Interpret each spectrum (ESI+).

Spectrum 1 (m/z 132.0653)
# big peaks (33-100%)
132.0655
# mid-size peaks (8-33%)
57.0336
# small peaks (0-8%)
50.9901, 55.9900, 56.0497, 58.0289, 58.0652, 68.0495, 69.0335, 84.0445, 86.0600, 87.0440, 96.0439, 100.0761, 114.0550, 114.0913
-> C5H10NO3+; most likely C5H9NO3 as [M+H]+. No structure assigned. (p = 0.70). Elutes at 14.8 min.
Annotated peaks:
56.0497 = C3H6N+ (C2H4O3 lost)
57.0336 = C3H5O+ (C2H5NO2 lost)
58.0289 = C2H4NO+ (C3H6O2 lost)
58.0652 = C3H8N+ (C2H2O3 lost)
68.0495 = C4H6N+ (CH2O2 + H2O lost)
69.0335 = C4H5O+ (CH5NO2 lost)
84.0445 = C4H6NO+ (CH4O2 lost)
86.0600 = C4H8NO+ (CH2O2 lost)
87.0440 = C4H7O2+ (CH3NO lost)
96.0439 = C5H6NO+ (2 H2O lost)
114.0550 = C5H8NO2+ (H2O lost)
132.0655 = precursor

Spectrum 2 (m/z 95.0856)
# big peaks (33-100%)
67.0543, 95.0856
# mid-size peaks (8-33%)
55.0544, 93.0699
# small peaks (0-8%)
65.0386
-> The ion is C7H11+. (p = 1.00). Elutes at 14.9 min.
Chance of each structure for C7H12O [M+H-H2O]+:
0.11 2E,4Z-Heptadien-1-ol, CCC=CC=CCO
0.89 other
Annotated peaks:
55.0544 = C4H7+ (C3H4 lost)
65.0386 = C5H5+ (C2H6 lost)
67.0543 = C5H7+ (C2H4 lost)
95.0856 = precursor

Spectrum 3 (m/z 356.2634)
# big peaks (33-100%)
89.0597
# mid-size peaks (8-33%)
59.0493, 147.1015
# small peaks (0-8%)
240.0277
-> C16H38NO7+; most likely C16H34O7 as [M+NH4]+. No structure assigned. Class: Organooxygen compounds. (p = 0.98). Elutes at 14.6 min.
Chance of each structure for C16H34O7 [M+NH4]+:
0.35 CC(O)COC(C)COC(C)COC(C)COCCOCCO
0.13 CC(CO)OCC(C)OCC(C)OCC(C)OCCOCCO (in silico)
0.04 CC(COCCO)OCC(C)OCC(C)OCC(C)OCCO
0.48 other
Annotated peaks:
59.0493 = C3H7O+
89.0597 = C4H9O2+
147.1015 = C7H15O3+

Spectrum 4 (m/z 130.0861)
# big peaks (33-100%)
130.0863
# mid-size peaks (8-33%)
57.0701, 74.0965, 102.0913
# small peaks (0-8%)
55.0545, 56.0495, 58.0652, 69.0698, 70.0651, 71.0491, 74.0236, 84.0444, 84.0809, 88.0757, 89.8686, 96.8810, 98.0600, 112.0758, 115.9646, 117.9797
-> The ion is C6H12NO2+. (p = 1.00). Elutes at 14.9 min.
Annotated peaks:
55.0545 = C4H7+ (C2H5NO2 lost)
56.0495 = C3H6N+ (C3H6O2 lost)
57.0701 = C4H9+ (C2H3NO2 lost)
58.0652 = C3H8N+ (C3H4O2 lost)
69.0698 = C5H9+ (CH3NO2 lost)
70.0651 = C4H8N+ (C2H4O2 lost)
71.0491 = C4H7O+ (C2H5NO lost)
74.0236 = C2H4NO2+ (C4H8 lost)
74.0965 = C4H12N+ (C2O2 lost)
84.0444 = C4H6NO+ (C2H6O lost)
84.0809 = C5H10N+ (CH2O2 lost)
88.0757 = C4H10NO+ (C2H2O lost)
98.0600 = C5H8NO+ (CH4O lost)
102.0913 = C5H12NO+ (CO lost)
112.0758 = C6H10NO+ (H2O lost)
130.0863 = precursor

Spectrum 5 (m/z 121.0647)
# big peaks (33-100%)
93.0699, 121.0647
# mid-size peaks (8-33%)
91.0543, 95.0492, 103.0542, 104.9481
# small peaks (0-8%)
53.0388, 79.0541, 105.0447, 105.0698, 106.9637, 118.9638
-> The ion is C8H9O+. (p = 1.00). Elutes at 14.8 min.
Annotated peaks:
53.0388 = C4H5+ (C4H4O lost)
79.0541 = C6H7+ (C2H2O lost)
91.0543 = C7H7+ (CH2O lost)
93.0699 = C7H9+ (CO lost)
95.0492 = C6H7O+ (C2H2 lost)
103.0542 = C8H7+ (H2O lost)
121.0647 = precursor

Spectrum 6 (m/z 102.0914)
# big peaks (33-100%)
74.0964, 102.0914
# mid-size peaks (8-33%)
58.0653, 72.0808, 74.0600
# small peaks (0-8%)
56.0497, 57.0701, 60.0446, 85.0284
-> The ion is C5H12NO+. (p = 1.00). Elutes at 15.0 min.
Annotated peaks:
56.0497 = C3H6N+ (C2H6O lost)
57.0701 = C4H9+ (CH3NO lost)
58.0653 = C3H8N+ (C2H4O lost)
60.0446 = C2H6NO+ (C3H6 lost)
72.0808 = C4H10N+ (CH2O lost)
74.0600 = C3H8NO+ (C2H4 lost)
74.0964 = C4H12N+ (CO lost)
102.0914 = precursor

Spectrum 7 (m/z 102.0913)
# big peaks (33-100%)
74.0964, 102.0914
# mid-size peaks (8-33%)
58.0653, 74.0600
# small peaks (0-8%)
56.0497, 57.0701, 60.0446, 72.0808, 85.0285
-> The ion is C5H12NO+. (p = 1.00). Elutes at 14.8 min.
Annotated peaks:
56.0497 = C3H6N+ (C2H6O lost)
57.0701 = C4H9+ (CH3NO lost)
58.0653 = C3H8N+ (C2H4O lost)
60.0446 = C2H6NO+ (C3H6 lost)
72.0808 = C4H10N+ (CH2O lost)
74.0600 = C3H8NO+ (C2H4 lost)
74.0964 = C4H12N+ (CO lost)
102.0914 = precursor

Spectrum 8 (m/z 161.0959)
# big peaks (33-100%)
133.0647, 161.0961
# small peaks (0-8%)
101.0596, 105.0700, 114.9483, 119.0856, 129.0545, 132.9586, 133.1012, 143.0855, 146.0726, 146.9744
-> The ion is C11H13O+. (p = 1.00). Elutes at 14.7 min.
Annotated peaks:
105.0700 = C8H9+ (C3H4O lost)
119.0856 = C9H11+ (C2H2O lost)
133.0647 = C9H9O+ (C2H4 lost)
133.1012 = C10H13+ (CO lost)
143.0855 = C11H11+ (H2O lost)
161.0961 = precursor

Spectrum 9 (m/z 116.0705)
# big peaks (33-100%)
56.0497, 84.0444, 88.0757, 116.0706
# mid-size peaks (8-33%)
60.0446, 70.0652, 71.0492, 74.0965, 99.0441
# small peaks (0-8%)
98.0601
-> The ion is C5H10NO2+. (p = 1.00). Elutes at 15.0 min.
Annotated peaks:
56.0497 = C3H6N+ (C2H4O2 lost)
60.0446 = C2H6NO+ (C3H4O lost)
70.0652 = C4H8N+ (CH2O2 lost)
71.0492 = C4H7O+ (CH3NO lost)
84.0444 = C4H6NO+ (CH4O lost)
88.0757 = C4H10NO+ (CO lost)
98.0601 = C5H8NO+ (H2O lost)
99.0441 = C5H7O2+ (NH3 lost)
116.0706 = precursor

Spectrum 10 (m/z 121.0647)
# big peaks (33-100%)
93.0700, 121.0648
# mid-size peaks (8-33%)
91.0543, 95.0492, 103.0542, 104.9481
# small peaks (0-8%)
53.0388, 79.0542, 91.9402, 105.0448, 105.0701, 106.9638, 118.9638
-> The ion is C8H9O+. (p = 1.00). Elutes at 14.9 min.
Annotated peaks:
53.0388 = C4H5+ (C4H4O lost)
79.0542 = C6H7+ (C2H2O lost)
91.0543 = C7H7+ (CH2O lost)
93.0700 = C7H9+ (CO lost)
95.0492 = C6H7O+ (C2H2 lost)
103.0542 = C8H7+ (H2O lost)
121.0648 = precursor

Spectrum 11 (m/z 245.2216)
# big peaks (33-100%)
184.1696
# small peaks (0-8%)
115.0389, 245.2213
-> No annotation. Elutes at 14.9 min.

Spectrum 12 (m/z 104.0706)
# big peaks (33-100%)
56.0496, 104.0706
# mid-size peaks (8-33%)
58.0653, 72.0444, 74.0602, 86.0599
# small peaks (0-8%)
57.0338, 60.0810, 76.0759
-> The ion is C4H10NO2+. Possibly formed in the source. (p = 1.00). Elutes at 14.9 min.
Annotated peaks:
56.0496 = C3H6N+ (CH4O2 lost)
57.0338 = C3H5O+ (CH5NO lost)
58.0653 = C3H8N+ (CH2O2 lost)
60.0810 = C3H10N+ (CO2 lost)
72.0444 = C3H6NO+ (CH4O lost)
74.0602 = C3H8NO+ (CH2O lost)
76.0759 = C3H10NO+ (CO lost)
86.0599 = C4H8NO+ (H2O lost)
104.0706 = precursor

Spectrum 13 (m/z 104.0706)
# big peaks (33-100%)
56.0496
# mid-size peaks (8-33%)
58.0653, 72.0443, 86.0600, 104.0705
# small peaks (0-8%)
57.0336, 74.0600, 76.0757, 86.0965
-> The ion is C4H10NO2+. (p = 1.00). Elutes at 14.8 min.
Annotated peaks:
56.0496 = C3H6N+ (CH4O2 lost)
57.0336 = C3H5O+ (CH5NO lost)
58.0653 = C3H8N+ (CH2O2 lost)
72.0443 = C3H6NO+ (CH4O lost)
74.0600 = C3H8NO+ (CH2O lost)
76.0757 = C3H10NO+ (CO lost)
86.0600 = C4H8NO+ (H2O lost)
104.0705 = precursor

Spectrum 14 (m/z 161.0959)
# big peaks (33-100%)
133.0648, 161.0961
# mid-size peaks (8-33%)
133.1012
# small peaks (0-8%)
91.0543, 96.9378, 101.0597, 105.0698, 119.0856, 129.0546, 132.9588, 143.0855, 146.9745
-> The ion is C11H13O+. (p = 1.00). Elutes at 14.9 min.
Annotated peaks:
91.0543 = C7H7+ (C4H6O lost)
105.0698 = C8H9+ (C3H4O lost)
119.0856 = C9H11+ (C2H2O lost)
133.0648 = C9H9O+ (C2H4 lost)
133.1012 = C10H13+ (CO lost)
143.0855 = C11H11+ (H2O lost)
161.0961 = precursor

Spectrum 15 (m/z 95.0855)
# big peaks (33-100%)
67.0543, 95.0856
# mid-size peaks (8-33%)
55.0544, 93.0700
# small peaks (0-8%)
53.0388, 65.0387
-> The ion is C7H11+. (p = 1.00). Elutes at 14.6 min.
Chance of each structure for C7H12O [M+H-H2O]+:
0.11 2E,4Z-Heptadien-1-ol, CCC=CC=CCO
0.89 other
Annotated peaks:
53.0388 = C4H5+ (C3H6 lost)
55.0544 = C4H7+ (C3H4 lost)
65.0387 = C5H5+ (C2H6 lost)
67.0543 = C5H7+ (C2H4 lost)
95.0856 = precursor

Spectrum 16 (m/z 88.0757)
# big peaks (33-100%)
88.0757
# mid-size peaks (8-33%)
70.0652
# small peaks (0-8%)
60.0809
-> C4H10NO+; most likely C4H9NO as [M+H]+. No structure assigned. (p = 0.98). Elutes at 14.7 min.
Chance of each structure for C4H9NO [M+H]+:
0.34 2-(1-Aziridinyl)ethanol, OCCN1CC1
0.10 (1-methylaziridin-2-yl)methanol, CN1CC1CO
0.08 3-amino-2-methylprop-2-en-1-ol, CC(=CN)CO
0.48 other
Annotated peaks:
60.0809 = C3H10N+ (CO lost)
70.0652 = C4H8N+ (H2O lost)
88.0757 = precursor

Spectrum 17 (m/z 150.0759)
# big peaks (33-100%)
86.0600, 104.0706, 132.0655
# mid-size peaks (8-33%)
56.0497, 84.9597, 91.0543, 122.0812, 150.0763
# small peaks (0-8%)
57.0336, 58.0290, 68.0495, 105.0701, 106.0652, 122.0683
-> C5H12NO4+; most likely C5H11NO4 as [M+H]+. No structure assigned. Class: Carboxylic acids and derivatives. (p = 0.99). Elutes at 14.9 min.
Chance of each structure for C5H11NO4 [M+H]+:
0.48 N-[1,3-dihydroxy-2-(hydroxymethyl)propan-2-yl]formamide, O=CNC(CO)(CO)CO
0.10 N-(2,3,4-trihydroxybutyl)formamide, O=CNCC(O)C(O)CO
0.42 other
Annotated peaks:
56.0497 = C3H6N+ (C2H6O4 lost)
57.0336 = C3H5O+ (C2H7NO3 lost)
58.0290 = C2H4NO+ (C3H8O3 lost)
68.0495 = C4H6N+ (CH6O4 lost)
86.0600 = C4H8NO+ (CH2O2 + H2O lost)
104.0706 = C4H10NO2+ (CH2O2 lost)
122.0812 = C4H12NO3+ (CO lost)
132.0655 = C5H10NO3+ (H2O lost)
150.0763 = precursor

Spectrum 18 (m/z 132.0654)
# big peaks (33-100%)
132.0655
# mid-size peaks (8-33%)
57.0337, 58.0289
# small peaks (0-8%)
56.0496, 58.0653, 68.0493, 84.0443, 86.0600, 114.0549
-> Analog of threonine (CC(O)C(N)C(=O)O); mass difference +12.0000, +C. So [M+H]+ of C5H9NO3. The formula is firmer than the structure. May be an in-source fragment of scan 17. Elutes at 15.0 min.
Annotated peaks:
56.0496 = C3H6N+ (C2H4O3 lost)
57.0337 = C3H5O+ (C2H5NO2 lost)
58.0289 = C2H4NO+ (C3H6O2 lost)
58.0653 = C3H8N+ (C2H2O3 lost)
68.0493 = C4H6N+ (CH2O2 + H2O lost)
84.0443 = C4H6NO+ (CH4O2 lost)
86.0600 = C4H8NO+ (CH2O2 lost)
114.0549 = C5H8NO2+ (H2O lost)
132.0655 = precursor

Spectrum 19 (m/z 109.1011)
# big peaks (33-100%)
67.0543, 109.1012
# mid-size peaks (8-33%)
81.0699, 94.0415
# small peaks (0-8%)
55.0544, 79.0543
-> The ion is C8H13+. (p = 1.00). Elutes at 14.9 min.
Annotated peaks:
55.0544 = C4H7+ (C4H6 lost)
67.0543 = C5H7+ (C3H6 lost)
79.0543 = C6H7+ (C2H6 lost)
81.0699 = C6H9+ (C2H4 lost)
109.1012 = precursor

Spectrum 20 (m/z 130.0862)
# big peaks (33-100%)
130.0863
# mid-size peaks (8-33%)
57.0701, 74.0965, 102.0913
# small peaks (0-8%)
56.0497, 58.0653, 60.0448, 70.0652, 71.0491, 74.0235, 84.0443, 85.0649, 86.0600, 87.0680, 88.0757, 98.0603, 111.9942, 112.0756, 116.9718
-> The ion is C6H12NO2+. (p = 1.00). Elutes at 14.7 min.
Annotated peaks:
56.0497 = C3H6N+ (C3H6O2 lost)
57.0701 = C4H9+ (C2H3NO2 lost)
58.0653 = C3H8N+ (C3H4O2 lost)
60.0448 = C2H6NO+ (C4H6O lost)
70.0652 = C4H8N+ (C2H4O2 lost)
71.0491 = C4H7O+ (C2H5NO lost)
74.0235 = C2H4NO2+ (C4H8 lost)
74.0965 = C4H12N+ (C2O2 lost)
84.0443 = C4H6NO+ (C2H6O lost)
85.0649 = C5H9O+ (CH3NO lost)
86.0600 = C4H8NO+ (C2H4O lost)
88.0757 = C4H10NO+ (C2H2O lost)
98.0603 = C5H8NO+ (CH4O lost)
102.0913 = C5H12NO+ (CO lost)
112.0756 = C6H10NO+ (H2O lost)
130.0863 = precursor

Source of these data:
Instrument: Q Exactive HF
Preparation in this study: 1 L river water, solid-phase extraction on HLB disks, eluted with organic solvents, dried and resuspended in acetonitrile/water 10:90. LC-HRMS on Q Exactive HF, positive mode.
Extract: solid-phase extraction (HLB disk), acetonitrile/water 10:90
Method: LC-HRMS Q Exactive HF, positive mode
Material: river surface water
Setting: river, Luxembourg monitoring
Data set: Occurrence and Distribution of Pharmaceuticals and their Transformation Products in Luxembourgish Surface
